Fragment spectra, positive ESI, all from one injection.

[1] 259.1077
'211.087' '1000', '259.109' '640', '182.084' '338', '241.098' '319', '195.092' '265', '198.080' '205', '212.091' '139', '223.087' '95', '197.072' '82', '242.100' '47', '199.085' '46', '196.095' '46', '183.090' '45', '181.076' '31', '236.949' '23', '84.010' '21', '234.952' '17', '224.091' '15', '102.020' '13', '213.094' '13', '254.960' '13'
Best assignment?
The ion is C14H15N2O3+. (p = 1.00). tR 380 s.
Peaks:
- 259.109 C14H15N2O3+ (precursor)
- 241.098 C14H13N2O2+ loss of H2O
- 223.087 C14H11N2O+ loss of 2 H2O
- 211.087 C13H11N2O+ loss of CH4O2
- 198.080 C12H10N2O+•
- 197.072 C12H9N2O+ loss of C2H6O2
- 195.092 C13H11N2+ loss of CH2O2 + H2O
- 182.084 C12H10N2+•

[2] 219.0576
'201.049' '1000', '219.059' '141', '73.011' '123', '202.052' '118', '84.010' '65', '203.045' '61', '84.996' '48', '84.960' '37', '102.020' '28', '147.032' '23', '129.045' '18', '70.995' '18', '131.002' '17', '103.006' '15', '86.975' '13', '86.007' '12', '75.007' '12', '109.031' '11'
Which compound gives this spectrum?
Likely formula C11H10N2OS ([M+H]+, ion C11H11N2OS+). (p = 0.92). tR 331 s.
Peaks:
- 219.059 C11H11N2OS+ (precursor)
- 201.049 C11H9N2S+ loss of H2O
- 73.011 C3H5S+ loss of C8H6N2O

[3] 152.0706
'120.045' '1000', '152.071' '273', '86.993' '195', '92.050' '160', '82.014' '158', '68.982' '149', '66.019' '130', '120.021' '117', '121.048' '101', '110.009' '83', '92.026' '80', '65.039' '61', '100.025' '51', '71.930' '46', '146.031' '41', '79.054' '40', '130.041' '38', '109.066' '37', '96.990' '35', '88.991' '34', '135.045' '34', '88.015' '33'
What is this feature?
Likely formula C8H9NO2 ([M+H]+, ion C8H10NO2+). (p = 0.93). tR 339 s.
Peaks:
- 152.071 C8H10NO2+ (precursor)
- 120.045 C7H6NO+ loss of CH4O
- 120.021 C7H4O2+•
- 92.050 C6H6N+ loss of C2H4O2
- 79.054 C6H7+ loss of C2H3NO2
- 65.039 C5H5+ loss of C3H5NO2

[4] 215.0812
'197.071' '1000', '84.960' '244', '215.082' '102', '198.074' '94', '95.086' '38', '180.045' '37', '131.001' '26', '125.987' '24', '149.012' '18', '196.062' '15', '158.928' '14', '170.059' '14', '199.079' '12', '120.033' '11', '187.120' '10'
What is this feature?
Likely formula C12H10N2O2 ([M+H]+, ion C12H11N2O2+). (p = 0.96). tR 359 s.
Peaks:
- 215.082 C12H11N2O2+ (precursor)
- 197.071 C12H9N2O+ loss of H2O

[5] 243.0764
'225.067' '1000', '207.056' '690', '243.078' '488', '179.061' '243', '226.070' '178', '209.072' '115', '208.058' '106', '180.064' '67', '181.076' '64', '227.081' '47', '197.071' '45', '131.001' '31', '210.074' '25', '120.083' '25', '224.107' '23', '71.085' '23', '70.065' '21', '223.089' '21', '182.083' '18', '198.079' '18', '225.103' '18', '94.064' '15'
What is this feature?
Likely formula C13H10N2O3 ([M+H]+, ion C13H11N2O3+). (p = 0.88). tR 384 s.
Ranked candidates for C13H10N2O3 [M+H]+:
- O=C(O)c1cccc2c1Nc1cccc(O)c1N2 (in silico), p=0.08
- 1-(hydroxymethyl)-9H-pyrido[3,4-b]indole-3-carboxylic acid, O=C(O)c1cc2c([nH]c3ccccc32)c(CO)n1, p=0.05
- other, p=0.87
Peaks:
- 243.078 C13H11N2O3+ (precursor)
- 225.067 C13H9N2O2+ loss of H2O
- 207.056 C13H7N2O+ loss of 2 H2O
- 197.071 C12H9N2O+ loss of CH2O2
- 181.076 C12H9N2+ loss of CH2O3
- 179.061 C12H7N2+ loss of CH2O2 + H2O

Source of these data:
Source: Pseudomonas protegens
Mass spectrometer: maXis
Preparation in this study: Cultures grown in DMBgly, KsB, MM9 or R4 media; extracts analysed by LC-MS/MS on a maXis qTOF.
Medium: DMBgly
Strain: Pf5
Project: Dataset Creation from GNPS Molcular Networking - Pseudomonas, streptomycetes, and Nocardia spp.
